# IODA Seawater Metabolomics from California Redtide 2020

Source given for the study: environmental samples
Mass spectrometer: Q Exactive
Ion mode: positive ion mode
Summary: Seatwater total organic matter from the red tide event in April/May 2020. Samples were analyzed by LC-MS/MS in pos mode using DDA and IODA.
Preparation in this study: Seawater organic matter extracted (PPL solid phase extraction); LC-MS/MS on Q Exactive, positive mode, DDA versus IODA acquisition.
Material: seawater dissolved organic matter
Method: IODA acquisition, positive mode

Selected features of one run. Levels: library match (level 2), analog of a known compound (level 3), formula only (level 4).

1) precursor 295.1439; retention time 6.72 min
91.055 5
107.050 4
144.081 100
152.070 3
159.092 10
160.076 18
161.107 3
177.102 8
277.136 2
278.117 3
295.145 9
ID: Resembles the [M+H]+ spectrum of a known compound (O=C(O)C(Cc1ccccc1)NCCc1c[nH]c2ccccc12, m/z 309.1598); the precursor differs by -CH2. 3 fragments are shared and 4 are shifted. Likely C18H18N2O2, observed as [M+H]+. Likely change: one CH2 fewer (demethylated form or lower homolog). The scaffold is a hypothesis.
Peak formulas, by exact mass: 91.055: C7H7+; 144.081: C10H10N+; 159.092: C10H11N2+; 160.076: C10H10NO+; 161.107: C10H13N2+; 278.117: C18H16NO2+ loss of NH3; 295.145: C18H19N2O2+ precursor

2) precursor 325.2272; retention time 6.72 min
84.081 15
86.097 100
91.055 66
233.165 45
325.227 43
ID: Level 2: Denatonium | C21H29N2O | [M]+ | CC[N+](CC)(CC(=O)Nc1c(C)cccc1C)Cc1ccccc1.
Peak formulas, by exact mass: 84.081: C5H10N+; 86.097: C5H12N+; 91.055: C7H7+ benzyl/tropylium; 233.165: C14H21N2O+ loss of C7H8; 325.227: C21H29N2O+ precursor

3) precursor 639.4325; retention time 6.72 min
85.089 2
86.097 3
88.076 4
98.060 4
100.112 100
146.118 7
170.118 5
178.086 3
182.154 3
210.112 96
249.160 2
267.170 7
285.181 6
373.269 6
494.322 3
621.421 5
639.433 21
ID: C33H59N4O8+; most likely C33H58N4O8 as [M+H]+. No structure assigned. (p = 0.84).
Peak formulas, by exact mass: 100.112: C6H14N+; 146.118: C7H16NO2+; 170.118: C9H16NO2+; 210.112: C11H16NO3+; 267.170: C14H23N2O3+; 285.181: C14H25N2O4+; 373.269: C19H37N2O5+; 621.421: C33H57N4O7+ loss of H2O; 639.433: C33H59N4O8+ precursor
Structure candidates for C33H58N4O8 [M+H]+, most likely first: 0.09 Sporidesmolide-I, CC(C)CC1N=C(O)C(C(C)C)N=C(O)C(C(C)C)OC(=O)C(CC(C)C)N(C)C(=O)C(C(C)C)N=C(O)C(C(C)C)OC1=O; 0.07 CC(C)CC1NC(=O)C(C(C)C)NC(=O)CC(C)COC(=O)C(CC(C)C)N(C)C(=O)C(C(C)C)NC(=O)C(C(C)C)OC1=O; 0.84 none of these

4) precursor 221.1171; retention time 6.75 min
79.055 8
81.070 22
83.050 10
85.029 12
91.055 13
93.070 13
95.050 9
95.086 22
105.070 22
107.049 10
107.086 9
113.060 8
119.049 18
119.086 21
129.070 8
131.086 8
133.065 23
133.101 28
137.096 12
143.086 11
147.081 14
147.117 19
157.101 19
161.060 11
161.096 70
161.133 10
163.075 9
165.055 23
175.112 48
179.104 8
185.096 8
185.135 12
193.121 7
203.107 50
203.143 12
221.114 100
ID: Level 3: related to the [M+H-2H2O]+ ion of Dihydroartemisinin, CC1CCC2C(C)C(O)OC3OC4(C)CCC1C32OO4, with -C2H4 (-28.0313 Da). 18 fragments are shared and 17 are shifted. That gives C13H17O3+. The link is tentative.
Peak formulas, by exact mass: 79.055: C6H7+; 81.070: C6H9+; 83.050: C5H7O+; 91.055: C7H7+; 93.070: C7H9+; 95.050: C6H7O+; 95.086: C7H11+; 105.070: C8H9+; 107.049: C7H7O+; 107.086: C8H11+; 119.049: C8H7O+; 119.086: C9H11+; 129.070: C10H9+ loss of C3H8O3; 133.065: C9H9O+ loss of C4H8O2; 143.086: C11H11+ loss of C2H6O3; 147.081: C10H11O+ loss of C3H6O2; 147.117: C11H15+ loss of C2H2O3; 157.101: C12H13+ loss of CH2O2 + H2O; 161.096: C11H13O+ loss of C2H4O2; 163.075: C10H11O2+ loss of C3H6O; 175.112: C12H15O+ loss of CH2O2; 185.096: C13H13O+ loss of 2 H2O; 203.107: C13H15O2+ loss of H2O

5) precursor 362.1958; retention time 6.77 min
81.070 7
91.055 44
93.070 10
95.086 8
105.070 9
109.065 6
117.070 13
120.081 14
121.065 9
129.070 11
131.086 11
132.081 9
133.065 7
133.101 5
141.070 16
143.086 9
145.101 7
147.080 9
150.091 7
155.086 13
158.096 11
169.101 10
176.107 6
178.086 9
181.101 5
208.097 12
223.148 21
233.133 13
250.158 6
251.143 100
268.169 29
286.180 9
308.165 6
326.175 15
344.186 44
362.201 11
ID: The ion is C20H28NO5+. (p = 1.00).
Peak formulas, by exact mass: 81.070: C6H9+; 91.055: C7H7+; 93.070: C7H9+; 95.086: C7H11+; 105.070: C8H9+; 109.065: C7H9O+; 117.070: C9H9+; 120.081: C8H10N+; 121.065: C8H9O+; 129.070: C10H9+; 132.081: C9H10N+; 133.065: C9H9O+; 141.070: C11H9+; 143.086: C11H11+; 147.080: C10H11O+; 150.091: C9H12NO+; 155.086: C12H11+; 158.096: C11H12N+; 169.101: C13H13+; 176.107: C11H14NO+; 178.086: C10H12NO2+; 181.101: C14H13+; 208.097: C11H14NO3+; 223.148: C17H19+; 233.133: C18H17+; 250.158: C18H20N+; 251.143: C18H19O+; 268.169: C18H22NO+ loss of C2H6O4; 286.180: C18H24NO2+ loss of C2H4O3; 308.165: C20H22NO2+ loss of 3 H2O; 326.175: C20H24NO3+ loss of 2 H2O; 344.186: C20H26NO4+ loss of H2O

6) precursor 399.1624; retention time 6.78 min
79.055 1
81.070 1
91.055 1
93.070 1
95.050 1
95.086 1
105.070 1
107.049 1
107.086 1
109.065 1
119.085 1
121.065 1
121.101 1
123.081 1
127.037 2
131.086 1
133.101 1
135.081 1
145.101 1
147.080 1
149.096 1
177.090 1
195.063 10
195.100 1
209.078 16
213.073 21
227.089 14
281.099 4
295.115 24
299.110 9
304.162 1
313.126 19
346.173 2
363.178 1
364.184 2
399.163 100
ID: C17H28NaO9+; most likely C17H28O9 as [M+Na]+. No structure assigned. (p = 0.99).
Peak formulas, by exact mass: 93.070: C7H9+; 127.037: C4H8NaO3+; 195.063: C8H12NaO4+; 209.078: C9H14NaO4+; 213.073: C8H14NaO5+; 227.089: C9H16NaO5+; 281.099: C12H18NaO6+; 295.115: C13H20NaO6+; 299.110: C12H20NaO7+; 313.126: C13H22NaO7+ loss of C4H6O2; 399.163: C17H28NaO9+ precursor
Structure candidates for C17H28O9 [M+Na]+, most likely first: 0.20 COC(=O)CC(C)OC(=O)CC(C)OC(=O)CC(C)OC(=O)CC(C)O (in silico); 0.80 none of these

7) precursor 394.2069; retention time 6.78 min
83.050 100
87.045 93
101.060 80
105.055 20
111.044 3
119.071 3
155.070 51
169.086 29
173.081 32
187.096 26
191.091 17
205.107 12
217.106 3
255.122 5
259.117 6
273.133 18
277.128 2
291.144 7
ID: C17H32NO9+; most likely C17H28O9 as [M+NH4]+. No structure assigned. (p = 1.00).
Peak formulas, by exact mass: 83.050: C5H7O+; 87.045: C4H7O2+; 101.060: C5H9O2+; 105.055: C4H9O3+; 155.070: C8H11O3+; 169.086: C9H13O3+; 173.081: C8H13O4+; 187.096: C9H15O4+; 191.091: C8H15O5+; 205.107: C9H17O5+; 259.117: C12H19O6+; 273.133: C13H21O6+; 291.144: C13H23O7+
Structure candidates for C17H28O9 [M+NH4]+, most likely first: 0.09 CCC(O)CC(=O)OC(C)CC(=O)OC(C)CC(=O)OC(C)CC(=O)O (in silico); 0.03 COC(=O)CC(C)OC(=O)CC(C)OC(=O)CC(C)OC(=O)CC(C)O (in silico); 0.88 none of these

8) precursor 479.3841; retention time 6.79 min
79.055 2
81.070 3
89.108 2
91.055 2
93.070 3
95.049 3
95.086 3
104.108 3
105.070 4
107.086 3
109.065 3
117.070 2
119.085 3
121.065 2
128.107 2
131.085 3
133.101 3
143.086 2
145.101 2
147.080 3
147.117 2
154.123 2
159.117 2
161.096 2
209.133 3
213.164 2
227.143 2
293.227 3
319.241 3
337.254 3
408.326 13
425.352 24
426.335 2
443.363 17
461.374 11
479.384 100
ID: Tentative: Putrescine-CA (C28H50N2O4, [M+H]+), CC(CCC(=O)NCCCCN)C1CCC2C3C(O)CC4CC(O)CCC4(C)C3CC(O)C12C, or a close isomer.
Peak formulas, by exact mass: 89.108: C4H13N2+; 95.086: C7H11+; 105.070: C8H9+; 107.086: C8H11+; 119.085: C9H11+; 128.107: C7H14NO+; 143.086: C11H11+; 147.117: C11H15+; 154.123: C9H16NO+; 159.117: C12H15+; 209.133: C16H17+; 213.164: C16H21+; 227.143: C16H19O+; 408.326: C28H42NO+ loss of H9NO3; 425.352: C28H45N2O+ loss of 3 H2O; 443.363: C28H47N2O2+ loss of 2 H2O; 461.374: C28H49N2O3+ loss of H2O; 479.384: C28H51N2O4+ precursor
